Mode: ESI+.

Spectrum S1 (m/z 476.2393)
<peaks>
69.070 4 <C5H9+>
70.065 24 <C4H8N+>
81.069 3
84.081 4
85.029 3
86.096 5 <C5H12N+>
91.054 3
116.071 52 <C5H10NO2+>
118.050 4 <C4H8NO3+>
119.085 3
120.081 100 <C8H10N+>
145.066 3
147.114 3
263.139 3
</peaks>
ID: Composition C24H34N3O7+; not identified further. Confidence 1.00. RT = 306 s

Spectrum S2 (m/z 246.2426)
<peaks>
57.070 8 <C4H9+ loss of C10H23NO2>
62.060 1
70.065 11
71.085 1 <C5H11+ loss of C9H21NO2>
85.101 1 <C6H13+ loss of C8H19NO2>
88.076 15
97.076 1
102.091 4
106.086 7
134.096 1
202.216 1 <C12H28NO+ loss of C2H4O>
228.232 5 <C14H30NO+ loss of H2O>
246.242 100 <C14H32NO2+ (precursor)>
</peaks>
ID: Composition C14H32NO2+; not identified further. Confidence 1.00. RT = 315 s

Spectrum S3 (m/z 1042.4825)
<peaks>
56.050 21 <C3H6N+>
70.065 100 <C4H8N+>
72.081 48 <C4H10N+>
84.044 31 <C4H6NO+>
84.081 88 <C5H10N+>
86.096 70 <C5H12N+>
91.054 15 <C7H7+>
102.055 11 <C4H8NO2+>
110.071 21
119.049 9 <C8H7O+>
120.081 51 <C8H10N+>
129.102 38
136.076 40 <C8H10NO+>
159.092 15
</peaks>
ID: Composition C48H77NNaO22+; not identified further. This ion alone may not settle the call. Confidence 0.90. RT = 319 s

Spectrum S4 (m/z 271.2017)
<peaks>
57.070 27 <C4H9+>
86.096 10 <C5H12N+ loss of C9H15NO3>
95.086 9 <C7H11+ loss of C7H16N2O3>
109.101 23 <C8H13+ loss of C6H14N2O3>
111.081 8 <C7H11O+ loss of C7H16N2O2>
135.080 10 <C9H11O+ loss of C5H16N2O2>
137.096 16 <C9H13O+ loss of C5H14N2O2>
149.132 15 <C11H17+ loss of C3H10N2O3>
151.148 8 <C11H19+ loss of C3H8N2O3>
167.143 8 <C11H19O+ loss of C3H8N2O2>
177.128 7 <C12H17O+ loss of C2H10N2O2>
193.159 7 <C13H21O+ loss of CH6N2O2>
195.138 67 <C12H19O2+ loss of C2H8N2O>
254.175 100 <C14H24NO3+ loss of NH3>
</peaks>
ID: Likely formula C14H23NO3 ([M+NH4]+, ion C14H27N2O3+). Confidence 0.73. RT = 326 s

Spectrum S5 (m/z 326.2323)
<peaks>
69.070 11 <C5H9+>
79.054 13 <C6H7+>
81.070 13 <C6H9+>
86.096 100 <C5H12N+>
91.054 11 <C7H7+>
93.070 22 <C7H9+>
107.085 10 <C8H11+>
132.102 57 <C6H14NO2+ loss of C12H18O2>
133.101 10
135.117 14
177.127 10 <C12H17O+ loss of C6H15NO3>
262.217 9 <C17H28NO+ loss of CH2O2 + H2O>
308.222 12 <C18H30NO3+ loss of H2O>
326.233 17 <C18H32NO4+ (precursor)>
</peaks>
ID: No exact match. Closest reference: 3-hydroxylauroyl leucine, CCCCCCCCCC(O)CC(=O)NC(CC(C)C)C(=O)O ([M+H]+ 330.2639), shifted by -4.0313 (-H4). That gives C18H31NO4 ([M+H]+). Suggests four fewer hydrogens (two more double bonds or rings). Treat the relationship as a lead only. RT = 338 s

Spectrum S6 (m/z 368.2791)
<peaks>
52.068 4
60.081 15 <C3H10N+>
67.054 5 <C5H7+>
69.070 35 <C5H9+>
81.070 5 <C6H9+>
85.028 100 <C4H5O2+>
95.085 9 <C7H11+>
97.101 7 <C7H13+>
101.060 4 <C5H9O2+>
109.101 8 <C8H13+>
112.024 5
123.117 5 <C9H15+>
368.280 68 <C21H38NO4+ (precursor)>
</peaks>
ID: Composition C21H38NO4+; not identified further. Confidence 1.00. RT = 350 s

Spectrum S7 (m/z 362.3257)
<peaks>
57.070 6 <C4H9+>
58.065 2 <C3H8N+>
70.065 16 <C4H8N+>
71.085 2 <C5H11+>
72.081 2 <C4H10N+>
86.096 2 <C5H12N+>
88.076 6 <C4H10NO+>
102.091 5 <C5H12NO+>
132.102 6 <C6H14NO2+>
146.117 5 <C7H16NO2+>
212.237 2 <C14H30N+ loss of C6H14O4>
256.263 14 <C16H34NO+ loss of C4H10O3>
300.289 31 <C18H38NO2+ loss of C2H6O2>
362.326 100 <C20H44NO4+ (precursor)>
</peaks>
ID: Composition C20H44NO4+; not identified further. Class: Organonitrogen compounds. Confidence 1.00. RT = 353 s

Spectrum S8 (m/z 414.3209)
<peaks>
55.054 11 <C4H7+>
67.054 20 <C5H7+>
69.070 20 <C5H9+>
81.070 31 <C6H9+>
83.085 11 <C6H11+>
85.028 17 <C4H5O2+>
95.085 49 <C7H11+>
109.101 19 <C8H13+>
119.085 10 <C9H11+>
123.117 12 <C9H15+>
181.936 6
224.827 6
414.321 100 <C23H44NO5+ (precursor)>
</peaks>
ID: Composition C23H44NO5+; not identified further. Confidence 1.00. RT = 380 s

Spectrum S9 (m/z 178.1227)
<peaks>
58.065 18 <C3H8N+ loss of C8H8O>
59.073 3
60.045 5 <C2H6NO+ loss of C9H10>
65.054 2
88.021 5
91.054 100 <C7H7+ loss of C4H9NO>
119.049 48 <C8H7O+ loss of C3H9N>
123.908 2
178.122 13 <C11H16NO+ (precursor)>
</peaks>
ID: Composition C11H16NO+; not identified further. Confidence 1.00. RT = 459 s

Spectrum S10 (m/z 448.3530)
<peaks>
67.054 5 <C5H7+>
81.070 8 <C6H9+>
95.085 8 <C7H11+>
121.064 29 <C8H9O+>
122.072 7
123.080 7 <C8H11O+>
150.067 27 <C7H8N3O+>
151.075 100 <C9H11O2+>
152.082 5 <C7H10N3O+>
191.106 14
375.013 5
412.332 12 <C26H42N3O+ loss of 2 H2O>
430.342 65 <C26H44N3O2+ loss of H2O>
448.353 10 <C26H46N3O3+ (precursor)>
</peaks>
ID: Level 4: C26H45N3O3 | [M+H]+. RT = 493 s

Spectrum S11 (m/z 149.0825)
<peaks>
58.955 4
60.050 5
67.029 100 <C3H3N2+ loss of C4H6N2>
68.050 4 <C4H6N+ loss of C3H3N3>
81.045 5 <C4H5N2+ loss of C3H4N2>
108.044 8
108.056 8 <C5H6N3+ loss of C2H3N>
108.068 17 <C6H8N2+•>
120.991 5
122.072 15 <C6H8N3+ loss of HCN>
149.082 17 <C7H9N4+ (precursor)>
</peaks>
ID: Composition C7H9N4+; not identified further. Confidence 1.00. RT = 556 s

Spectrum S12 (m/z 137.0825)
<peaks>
55.029 41 <C2H3N2+ loss of C4H6N2>
59.061 12 <C2H7N2+ loss of C4H2N2>
65.058 5
67.029 6 <C3H3N2+ loss of C3H6N2>
69.045 22 <C3H5N2+ loss of C3H4N2>
79.029 16 <C4H3N2+ loss of C2H6N2>
83.060 9 <C4H7N2+ loss of C2H2N2>
95.060 11 <C5H7N2+ loss of CH2N2>
96.056 100 <C4H6N3+ loss of C2H3N>
97.064 22
108.056 9 <C5H6N3+ loss of CH3N>
110.071 22 <C5H8N3+ loss of HCN>
137.082 70 <C6H9N4+ (precursor)>
</peaks>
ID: Composition C6H9N4+; not identified further. Confidence 1.00. RT = 578 s

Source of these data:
Organism: Mus musculus
Acquired on: Q Exactive
Run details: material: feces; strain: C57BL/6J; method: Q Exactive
Project: Hyperglycemic Gut Antibiotic Resilience
